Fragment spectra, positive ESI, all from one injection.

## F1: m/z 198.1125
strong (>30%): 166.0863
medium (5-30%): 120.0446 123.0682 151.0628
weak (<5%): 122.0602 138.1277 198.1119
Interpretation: Likely formula C10H15NO3 ([M+H]+, ion C10H16NO3+). Estimated probability 0.98. RT 1.3 min.
Peaks:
120.0446 C7H6NO+ (C3H10O2 lost)
151.0628 C8H9NO2+•
166.0863 C9H12NO2+ (CH4O lost)
198.1119 precursor

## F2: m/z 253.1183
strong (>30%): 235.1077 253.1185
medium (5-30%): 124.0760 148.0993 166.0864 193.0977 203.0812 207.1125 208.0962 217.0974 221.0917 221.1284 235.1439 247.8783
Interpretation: Likely formula C12H16N2O4 ([M+H]+, ion C12H17N2O4+). Estimated probability 0.83. RT 1.4 min.
Chance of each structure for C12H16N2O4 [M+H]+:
3-ethyl-2,5-pyrazinedipropanoic acid, CCc1nc(CCC(=O)O)cnc1CCC(=O)O: 0.40
N-[2-(3-Pyridyl)-ethyl]-glutamic acid, O=C(O)CCC(NCCc1cccnc1)C(=O)O: 0.04
not listed: 0.56
Peaks:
124.0760 C7H10NO+
148.0993 C9H12N2+•
166.0864 C9H12NO2+ (C3H5NO2 lost)
193.0977 C10H13N2O2+ (C2H4O2 lost)
203.0812 C11H11N2O2+ (CH6O2 lost)
207.1125 C11H15N2O2+ (CH2O2 lost)
217.0974 C12H13N2O2+ (2 H2O lost)
221.0917 C11H13N2O3+ (CH4O lost)
235.1077 C12H15N2O3+ (H2O lost)
253.1185 precursor

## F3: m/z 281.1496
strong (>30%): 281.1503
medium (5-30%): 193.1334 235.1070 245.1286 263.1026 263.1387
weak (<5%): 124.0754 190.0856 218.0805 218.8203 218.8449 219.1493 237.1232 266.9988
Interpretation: Ion formula C14H21N2O4+; adduct and structure open. Estimated probability 0.97. RT 1.4 min.
Peaks:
124.0754 C7H10NO+
193.1334 C11H17N2O+ (C3H4O3 lost)
219.1493 C13H19N2O+ (CH2O3 lost)
237.1232 C12H17N2O3+ (C2H4O lost)
245.1286 C14H17N2O2+ (2 H2O lost)
263.1387 C14H19N2O3+ (H2O lost)
281.1503 precursor

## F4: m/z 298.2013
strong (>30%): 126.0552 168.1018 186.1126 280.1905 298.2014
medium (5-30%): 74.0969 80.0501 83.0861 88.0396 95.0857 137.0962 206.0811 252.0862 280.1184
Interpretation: Ion formula C16H28NO4+; adduct and structure open. Estimated probability 1.00. RT 1.4 min.
Peaks:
74.0969 C4H12N+
80.0501 C5H6N+
83.0861 C6H11+
88.0396 C3H6NO2+
95.0857 C7H11+
126.0552 C6H8NO2+
137.0962 C9H13O+
168.1018 C9H14NO2+
186.1126 C9H16NO3+
280.1905 C16H26NO3+ (H2O lost)
298.2014 precursor

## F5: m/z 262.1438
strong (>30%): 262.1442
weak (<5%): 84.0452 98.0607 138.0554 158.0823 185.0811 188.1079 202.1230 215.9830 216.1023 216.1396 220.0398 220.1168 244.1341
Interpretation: Ion formula C15H20NO3+; adduct and structure open. Estimated probability 0.99. RT 1.5 min.
Chance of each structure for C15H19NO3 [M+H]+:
2-(hex-2-enoylamino)-3-phenylpropanoic acid, CCCC=CC(=O)NC(Cc1ccccc1)C(=O)O (in silico): 0.11
CC1=C2C3OC(=O)C(C)C3CCC2(C)C=CC1=NO: 0.08
not listed: 0.81
Peaks:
84.0452 C4H6NO+
98.0607 C5H8NO+
138.0554 C7H8NO2+
158.0823 C7H12NO3+
188.1079 C12H14NO+ (C3H6O2 lost)
202.1230 C13H16NO+ (C2H4O2 lost)
216.1023 C13H14NO2+ (C2H6O lost)
216.1396 C14H18NO+ (CH2O2 lost)
244.1341 C15H18NO2+ (H2O lost)
262.1442 precursor

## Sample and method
Source given for the study: environmental samples
MS platform: Q Exactive
Run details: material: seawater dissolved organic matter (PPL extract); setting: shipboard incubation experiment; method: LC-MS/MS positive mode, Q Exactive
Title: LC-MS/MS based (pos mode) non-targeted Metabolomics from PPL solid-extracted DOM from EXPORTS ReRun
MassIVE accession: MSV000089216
